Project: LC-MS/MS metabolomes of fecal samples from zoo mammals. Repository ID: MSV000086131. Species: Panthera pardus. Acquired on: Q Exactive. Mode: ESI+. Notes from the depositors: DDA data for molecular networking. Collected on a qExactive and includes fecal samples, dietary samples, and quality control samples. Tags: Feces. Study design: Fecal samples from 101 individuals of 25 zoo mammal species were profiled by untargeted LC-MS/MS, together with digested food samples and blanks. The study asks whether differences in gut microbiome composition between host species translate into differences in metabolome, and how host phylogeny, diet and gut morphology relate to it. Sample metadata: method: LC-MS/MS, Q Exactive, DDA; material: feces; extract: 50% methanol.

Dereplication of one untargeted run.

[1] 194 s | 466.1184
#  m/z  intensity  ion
1  245.0478  100  C10H13O5S+
2  165.0910  49  C10H13O2+
3  126.0220  41  C2H8NO3S+
4  243.1379  28  C16H19O2+
5  234.0790  25  C9H16NO4S+
6  222.0789  18  C8H16NO4S+
7  86.0964  11  C5H12N+
8  261.1489  10  C16H21O3+
9  201.1268  8  C14H17O+
10  120.0808  7  C8H10N+
11  341.1048  7  C16H21O6S+
12  70.0654  6  C4H8N+
13  215.1424  6  C15H19O+
14  411.1576  3
Annotation?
Ion C18H28NO9S2+, likely [M+H]+ of C18H27NO9S2; structure open. Estimated probability 0.93.
Possible structures for C18H27NO9S2 [M+H]+ (probability): Cc1c(C)c2c(c(C)c1OS(=O)(=O)O)CCC(C)(CCC(=O)NCCS(=O)(=O)O)O2 (in silico) (0.22); something else (0.78)

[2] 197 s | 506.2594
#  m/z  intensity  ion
1  173.1285  100  C8H17N2O2+
2  205.0970  80  C11H13N2O2+
3  306.1449  56  C15H20N3O4+
4  201.1231  56  C9H17N2O3+
5  188.0707  40  C11H10NO2+
6  74.0600  24  C3H8NO+
7  245.0916  19  C13H13N2O3+
8  260.1390  13  C14H18N3O2+
9  86.0964  11  C5H12N+
10  84.0444  9  C4H6NO+
11  288.1342  9  C15H18N3O3+
12  101.0710  8  C4H9N2O+
13  70.0651  5  C4H8N+
14  72.0808  4
15  244.1071  4
16  302.1691  4
Which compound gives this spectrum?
Ion C24H36N5O7+, likely [M+H]+ of C24H35N5O7; structure open. Estimated probability 0.99.
Possible structures for C24H35N5O7 [M+H]+ (probability): CC(C)C(NC(=O)C(N)C(C)O)C(=O)NC(C(=O)NC(Cc1c[nH]c2ccccc12)C(=O)O)C(C)O (in silico) (0.19); something else (0.81)

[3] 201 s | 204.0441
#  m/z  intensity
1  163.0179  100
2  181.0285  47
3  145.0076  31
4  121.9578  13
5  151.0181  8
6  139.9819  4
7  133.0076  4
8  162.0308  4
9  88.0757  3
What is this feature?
Composition C14H6NO+; not identified further. Possibly formed in the source. Estimated probability 0.98.

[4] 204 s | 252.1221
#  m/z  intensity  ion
1  136.0756  100  C8H10NO+ tyrosine immonium
2  165.0546  54  C9H9O3+ loss of C4H9NO
3  182.0810  50  C9H12NO3+ loss of C4H6O
4  211.1439  10
5  71.0492  7  C4H7O+
6  206.1174  4  C12H16NO2+ loss of CH2O2
What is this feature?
Tyr-C4:0, C13H17NO4, [M+H]+, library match (level 2). SMILES CCCC(=O)NC(Cc1ccc(O)cc1)C(=O)O

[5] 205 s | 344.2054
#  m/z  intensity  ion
1  239.1275  100  C13H19O4+
2  344.2063  76  C17H30NO6+ precursor
3  95.0854  59  C7H11+
4  85.0284  53  C4H5O2+
5  86.0964  47  C5H12N+
6  60.0810  32  C3H10N+
7  285.1326  31  C14H21O6+ loss of C3H9N
8  185.1647  30
9  137.0961  25  C9H13O+
10  165.0909  16  C10H13O2+
11  72.0807  15  C4H10N+
12  199.1801  12
13  155.1065  9  C9H15O2+
14  144.1020  9  C7H14NO2+
15  267.1232  9  C14H19O5+ loss of C3H11NO
16  248.0800  8
17  109.1013  6  C8H13+
18  126.0218  5
19  119.0851  5  C9H11+
20  304.1060  5
21  204.0632  4
22  201.1270  4  C14H17O+
Annotation?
[M+H]+ of CAR 10:2;O2, C17H29NO6 (rule-based lipid annotation).

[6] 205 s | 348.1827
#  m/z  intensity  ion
1  223.1691  100  C14H23O2+
2  205.1586  62  C14H21O+
3  126.0219  30  C2H8NO3S+
4  137.0960  28  C9H13O+
5  125.0961  24  C8H13O+
6  107.0854  23  C8H11+
7  71.0491  21  C4H7O+
8  177.1638  17  C13H21+
9  135.1169  15  C10H15+
10  187.1479  15  C14H19+
11  163.1116  13  C11H15O+
12  133.1010  11  C10H13+
13  121.1012  10  C9H13+
14  109.1011  9  C8H13+
15  95.0855  9  C7H11+
16  113.0963  9  C7H13O+
17  195.1746  9  C13H23O+
18  99.0803  8  C6H11O+
19  348.1811  8  C16H30NO5S+ precursor
20  119.0856  8  C9H11+
21  149.1325  7  C11H17+
22  93.0699  6  C7H9+
What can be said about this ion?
Ion C16H30NO5S+, likely [M+H]+ of C16H29NO5S; structure open. Estimated probability 0.76.

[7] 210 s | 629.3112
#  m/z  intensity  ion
1  86.0964  100  C5H12N+
2  243.1338  56  C11H19N2O4+
3  215.1388  23  C10H19N2O3+
4  198.1125  22  C10H16NO3+
5  256.0921  17  C10H14N3O5+
6  342.1656  17  C15H24N3O6+
7  152.1071  14  C9H14NO+
8  225.1230  14  C11H17N2O3+
9  324.1552  13  C15H22N3O5+
10  328.2222  11  C16H30N3O4+
11  180.1012  10  C10H14NO2+
12  147.0764  10  C5H11N2O3+
13  274.1027  9  C10H16N3O6+
14  255.1337  9  C12H19N2O4+
15  238.0821  8  C10H12N3O4+
16  102.0547  7  C4H8NO2+
17  369.1767  6
18  169.0609  6  C7H9N2O3+
19  341.1817  6
20  309.1436  6  C15H21N2O5+
21  173.1284  5  C8H17N2O2+
22  60.0447  5  C2H6NO+
Annotation?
Ion C27H45N6O11+, likely [M+H]+ of C27H44N6O11; structure open. Estimated probability 0.93.

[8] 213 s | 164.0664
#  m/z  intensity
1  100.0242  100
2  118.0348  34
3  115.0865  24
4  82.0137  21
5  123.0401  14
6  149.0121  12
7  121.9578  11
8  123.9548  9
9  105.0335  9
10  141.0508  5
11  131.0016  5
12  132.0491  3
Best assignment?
Unknown.

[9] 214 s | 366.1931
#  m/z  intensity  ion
1  126.0219  100  C2H8NO3S+
2  177.1635  52  C13H21+
3  70.0652  40  C4H8N+
4  121.1011  39  C9H13+
5  205.1585  39  C14H21O+
6  187.1480  32  C14H19+
7  163.1480  29  C12H19+
8  95.0855  29  C7H11+
9  81.0698  19  C6H9+
10  107.0858  17  C8H11+
11  135.1169  16  C10H15+
12  113.0599  14  C6H9O2+
13  109.1010  14  C8H13+
14  93.0700  13  C7H9+
15  149.0962  13  C10H13O+
16  145.1013  12  C11H13+
17  133.1009  10  C10H13+
18  67.0544  9  C5H7+
19  135.0802  9  C9H11O+
20  223.1686  8  C14H23O2+
21  188.1067  8  C12H14NO+
22  161.1320  8  C12H17+
Best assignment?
Tentative composition C16H32NO6S+. Estimated probability 0.72.

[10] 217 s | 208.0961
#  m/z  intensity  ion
1  120.0807  100  C8H10N+ phenylalanine immonium
2  166.0862  35  C9H12NO2+ loss of C2H2O
3  162.0912  15  C10H12NO+ loss of CH2O2
4  84.9596  11
5  125.9860  5
Annotation?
Neutral formula C11H13NO3 ([M+H]+); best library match N-acetylphenylalanine, SMILES c1(CC(NC(C)=O)C(=O)O)ccccc1. Class: Organic acids and derivatives / Carboxylic acids and derivatives.

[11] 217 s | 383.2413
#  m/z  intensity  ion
1  329.2107  100  C21H29O3+ loss of 3 H2O
2  269.1896  85  C19H25O+
3  347.2212  73  C21H31O4+ loss of 2 H2O
4  311.1998  47  C21H27O2+ loss of H8O4
5  251.1791  39  C19H23+
6  147.1167  34  C11H15+
7  126.0218  27
8  287.1997  26  C19H27O2+ loss of C2H8O4
9  135.1168  23  C10H15+
10  293.1893  22  C21H25O+ loss of H10O5
11  365.2321  16  C21H33O5+ loss of H2O
12  145.1012  12  C11H13+
13  281.1899  10  C20H25O+
14  119.0856  10  C9H11+
15  173.0958  10  C12H13O+
16  95.0854  8  C7H11+
17  153.0908  8  C9H13O2+
18  105.0699  8  C8H9+
19  161.0965  8  C11H13O+
20  133.1010  8  C10H13+
21  265.1951  8  C20H25+
22  275.1795  8
Identity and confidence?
Composition C21H35O6+; not identified further. Class: Steroids and steroid derivatives. Estimated probability 1.00.

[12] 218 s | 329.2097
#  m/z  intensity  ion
1  329.2103  100  C21H29O3+ precursor
2  269.1896  31  C19H25O+ loss of C2H4O2
3  173.0960  22  C12H13O+
4  251.1791  20  C19H23+ loss of C2H6O3
5  311.1999  16  C21H27O2+ loss of H2O
6  147.1168  14  C11H15+
7  281.1900  12  C20H25O+ loss of CH4O2
8  293.1891  12  C21H25O+ loss of 2 H2O
9  175.1114  11  C12H15O+
10  145.1010  10  C11H13+
11  107.0855  10  C8H11+
12  119.0855  10  C9H11+
13  93.0698  10  C7H9+
14  105.0699  10  C8H9+
15  95.0854  10  C7H11+
16  81.0698  9  C6H9+
17  153.0911  9  C9H13O2+
18  157.1013  9  C12H13+
19  263.1807  7
20  275.1778  7
21  159.1169  7  C12H15+
22  121.1017  7  C9H13+
Annotation?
Composition C21H29O3+; not identified further. Estimated probability 1.00.

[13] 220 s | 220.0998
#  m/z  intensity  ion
1  150.0582  100  C5H12NO2S+ loss of C4H6O
2  104.0527  88  C4H10NS+
3  133.0316  36  C5H9O2S+ loss of C4H9NO
4  172.0966  35  C8H14NO3+ loss of CH4S
5  56.0498  16  C3H6N+
6  71.0491  14  C4H7O+
7  126.0912  10  C7H12NO+ loss of C2H6O2S
8  174.0936  7
9  61.0108  3  C2H5S+
10  102.0548  3  C4H8NO2+
Identity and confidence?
Neutral formula C9H17NO3S ([M+H]+); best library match Met-C4:0, SMILES CCCC(=O)NC(CCSC)C(=O)O.

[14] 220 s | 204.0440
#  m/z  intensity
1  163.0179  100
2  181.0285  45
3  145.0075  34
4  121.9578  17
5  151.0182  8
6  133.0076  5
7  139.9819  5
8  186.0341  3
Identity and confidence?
No confident match or formula.

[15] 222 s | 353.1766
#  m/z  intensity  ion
1  161.1324  100  C12H17+
2  255.2104  67  C19H27+ loss of H2O4S
3  145.1011  25  C11H13+
4  353.1777  18  C19H29O4S+ precursor
5  147.1168  15  C11H15+
6  159.1167  11  C12H15+
7  133.1011  8  C10H13+
8  95.0854  8  C7H11+
9  107.0855  7  C8H11+
10  105.0699  6  C8H9+
11  173.1324  6  C13H17+
12  121.1011  5  C9H13+
13  81.0698  5  C6H9+
14  135.1169  4  C10H15+
15  149.1323  4  C11H17+
16  131.0856  4  C10H11+
17  119.0855  4
18  117.0699  4
19  199.1478  3
20  109.1010  3
Best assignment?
Composition C19H29O4S+; not identified further. Class: Steroids and steroid derivatives. Estimated probability 0.99.
Possible structures (probability): epiandrosterone sulfate, CC12CCC3C(CCC4CC(OS(=O)(=O)O)CCC43C)C1CCC2=O as [M+H-H2O]+ (0.30); CC12C=CCC1C1CC=C3CC(OS(=O)(=O)O)CCC3(C)C1CC2 as [M+H]+ (0.16); something else (0.54)

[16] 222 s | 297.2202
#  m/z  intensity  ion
1  297.2209  100  C21H29O+ precursor
2  279.2101  55  C21H27+ loss of H2O
3  269.2255  31  C20H29+ loss of CO
4  215.1429  26  C15H19O+ loss of C6H10
5  135.1167  25  C10H15+
6  133.1012  22  C10H13+
7  159.1167  20  C12H15+
8  169.1012  20  C13H13+
9  147.1167  20  C11H15+
10  121.1009  18  C9H13+
11  157.1013  18  C12H13+
12  145.1010  16  C11H13+
13  171.1165  16  C13H15+
14  131.0854  14  C10H11+
15  253.1943  13  C19H25+ loss of C2H4O
16  197.1323  12  C15H17+
17  95.0856  12  C7H11+
18  239.1788  12  C18H23+ loss of C3H6O
19  81.0699  12  C6H9+
20  223.1476  11  C17H19+ loss of C4H10O
21  105.0698  11  C8H9+
22  173.1322  10  C13H17+
What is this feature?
Composition C21H29O+; not identified further. Estimated probability 1.00.
Possible structures (probability): 16-Dehydropregnenolone, CC(=O)C1=CCC2C3CC=C4CC(O)CCC4(C)C3CCC12C as [M+H-H2O]+ (0.07); CC(=O)C1CCC2C3CC=C4CC(O)CCC4(C)C3CC(O)C12C as [M+H-2H2O]+ (0.07); CC(=O)C1=CCC2C3=CC=C4CCCCC4(C)C3CCC12C as [M+H]+ (0.06); 17alpha-hydroxypregnenolone, CC(=O)C1(O)CCC2C3CC=C4CC(O)CCC4(C)C3CCC21C as [M+H-2H2O]+ (0.06); CC=C1C(=O)CC2C3CC=C4CC(O)CCC4(C)C3CCC12C as [M+H-H2O]+ (0.04); something else (0.70)

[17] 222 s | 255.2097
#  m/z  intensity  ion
1  255.2104  100  C19H27+ precursor
2  147.1168  20  C11H15+
3  145.1011  16  C11H13+
4  173.1323  15  C13H17+ loss of C6H10
5  159.1169  15  C12H15+ loss of C7H12
6  161.1324  9  C12H17+ loss of C7H10
7  95.0856  5  C7H11+
8  199.1483  4  C15H19+ loss of C4H8
9  133.1010  4  C10H13+
10  121.1013  4  C9H13+
11  81.0698  4  C6H9+
12  109.1014  3  C8H13+
13  135.1170  3  C10H15+
14  107.0856  3  C8H11+
15  187.1473  3  C14H19+ loss of C5H8
16  119.0854  2  C9H11+
17  117.0699  2  C9H9+
18  123.1166  2  C9H15+
19  131.0855  2  C10H11+
20  93.0699  2  C7H9+
21  83.0855  2  C6H11+
22  105.0698  2  C8H9+
What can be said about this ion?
Composition C19H27+; not identified further. Class: Steroids and steroid derivatives. Estimated probability 1.00. Possibly an in-source product of 15.

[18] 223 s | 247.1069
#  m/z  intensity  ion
1  188.0705  100  C11H10NO2+ loss of C2H5NO
2  159.0917  76  C10H11N2+ tryptophan immonium
3  201.1021  56  C12H13N2O+ loss of CH2O2
4  130.0651  24  C9H8N+ indolylmethyl (quinolinium)
5  187.0865  13  C11H11N2O+ loss of C2H4O2
6  205.0970  11  C11H13N2O2+ loss of C2H2O
7  146.0600  10  C9H8NO+
8  170.0599  7  C11H8NO+ loss of C2H7NO2
9  184.0755  4  C12H10NO+ loss of CH5NO2
10  132.0806  4  C9H10N+
Identity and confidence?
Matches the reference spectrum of N-Acetyltryptophan. Formula C13H14N2O3, ion [M+H]+, structure CC(=O)NC(Cc1c[nH]c2ccccc12)C(=O)O.

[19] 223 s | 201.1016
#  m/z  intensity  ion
1  159.0917  100  C10H11N2+ loss of C2H2O
2  201.1023  16  C12H13N2O+ precursor
3  128.9505  15
4  161.0294  14
5  143.0364  11  C9H5NO+•
6  132.0805  10  C9H10N+ loss of C3H3NO
7  160.0348  9
8  146.9615  8
9  137.0195  8
10  149.0122  8
11  152.0412  6
12  117.9593  6
13  158.9612  6
14  135.9452  5
15  88.9684  5
16  131.0018  5
17  184.0751  4  C12H10NO+ loss of NH3
18  160.0754  4  C10H10NO+ loss of C2H3N
19  115.0866  4
What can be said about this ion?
Ion C12H13N2O+, likely [M+H]+ of C12H12N2O; structure open. Estimated probability 0.92.

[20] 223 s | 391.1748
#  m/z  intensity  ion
1  159.0917  100  C10H11N2+ tryptophan immonium
2  245.0919  56  C13H13N2O3+
3  130.0651  37  C9H8N+ indolylmethyl (quinolinium)
4  170.0600  28  C11H8NO+
5  149.0233  19  C8H5O3+
6  132.0808  16  C9H10N+
7  217.0970  10  C12H13N2O2+
8  332.0608  8
9  188.0703  7  C11H10NO2+
10  144.0808  7  C10H10N+
11  243.0755  6  C13H11N2O3+
12  215.0814  5  C12H11N2O2+
13  126.0221  5
14  285.1010  3  C19H13N2O+
What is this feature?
H-trp-trp-oh, C22H22N4O3, [M+H]+, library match (level 2). SMILES NC(Cc1c[nH]c2ccccc12)C(=O)NC(Cc1c[nH]c2ccccc12)C(=O)O. Compound class: Carboxylic acids and derivatives.

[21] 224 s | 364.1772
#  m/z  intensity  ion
1  126.0219  100  C2H8NO3S+
2  221.1534  90  C14H21O2+
3  193.1587  77  C13H21O+
4  175.1481  33  C13H19+
5  220.0639  20  C8H14NO4S+
6  99.0804  17  C6H11O+
7  119.0856  16  C9H11+
8  161.1324  14  C12H17+
9  248.0949  13  C10H18NO4S+
10  177.1270  13  C12H17O+
11  232.0633  12  C9H14NO4S+
12  203.1428  12  C14H19O+
13  123.0804  11  C8H11O+
14  140.0705  11  C7H10NO2+
15  239.1642  11  C14H23O3+
16  206.0485  11  C7H12NO4S+
17  95.0856  11  C7H11+
18  133.1014  10  C10H13+
19  71.0856  10  C5H11+
20  107.0854  9  C8H11+
21  151.0754  9  C9H11O2+
22  109.1011  9  C8H13+
Annotation?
Composition C16H30NO6S+; not identified further. Another ion of the same compound would help confirm this. Estimated probability 0.97.

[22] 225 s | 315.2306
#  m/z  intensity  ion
1  255.2104  100  C19H27+ loss of C2H4O2
2  297.2209  12  C21H29O+ loss of H2O
3  315.2312  11  C21H31O2+ precursor
4  147.1168  10  C11H15+
5  161.1324  8  C12H17+
6  159.1169  7  C12H15+
7  145.1011  6  C11H13+
8  279.2102  6  C21H27+ loss of 2 H2O
9  173.1324  6  C13H17+
10  253.1950  4
11  237.1637  4
12  107.0854  3
13  239.1793  3
14  199.1480  3
15  61.0286  3
16  105.0698  3
17  157.1012  3
Which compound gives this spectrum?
Composition C21H31O2+; not identified further. Class: Steroids and steroid derivatives. Estimated probability 1.00.

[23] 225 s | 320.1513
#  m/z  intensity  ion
1  126.0219  100  C2H8NO3S+
2  135.1167  57  C10H15+
3  177.1272  30  C12H17O+
4  111.0440  27  C6H7O2+
5  93.0698  23  C7H9+
6  159.1167  18  C12H15+
7  302.1416  17  C14H24NO4S+ loss of H2O
8  95.0855  16  C7H11+
9  149.1324  14  C11H17+
10  81.0698  14  C6H9+
11  195.1377  12  C12H19O2+
12  135.0804  12  C9H11O+
13  125.0597  12  C7H9O2+
14  97.1011  12  C7H13+
15  218.0479  11  C8H12NO4S+
16  107.0854  11  C8H11+
17  83.0855  11  C6H11+
18  85.0284  11  C4H5O2+
19  55.0546  11  C4H7+
20  133.1011  10  C10H13+
21  119.0855  8  C9H11+
22  121.0647  8  C8H9O+
Best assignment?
Composition C14H26NO5S+; not identified further. Estimated probability 0.98.

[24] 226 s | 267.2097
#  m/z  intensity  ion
1  267.2104  100  C20H27+ precursor
2  159.1168  29  C12H15+
3  157.1013  24  C12H13+
4  171.1169  12  C13H15+ loss of C7H12
5  133.1010  12  C10H13+
6  173.1325  11  C13H17+ loss of C7H10
7  81.0699  10  C6H9+
8  107.0854  10  C8H11+
9  147.1167  10  C11H15+
10  131.0855  8  C10H11+
11  136.0759  7
12  149.1321  6  C11H17+
13  145.1012  6  C11H13+
14  185.1318  6  C14H17+ loss of C6H10
15  239.1799  6  C18H23+ loss of C2H4
16  95.0854  6  C7H11+
17  105.0697  5  C8H9+
18  121.1015  5  C9H13+
19  136.0618  4
20  207.1013  4
21  165.0548  4
22  57.0702  4  C4H9+
What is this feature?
Composition C20H27+; not identified further. Estimated probability 1.00.

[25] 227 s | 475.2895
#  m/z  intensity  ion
1  229.1543  100  C11H21N2O3+
2  70.0651  64  C4H8N+
3  120.0807  21  C8H10N+
4  219.1489  15  C13H19N2O+
5  72.0807  10  C4H10N+
What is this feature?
Composition C25H39N4O5+; not identified further. Class: Polypeptides. Estimated probability 1.00.
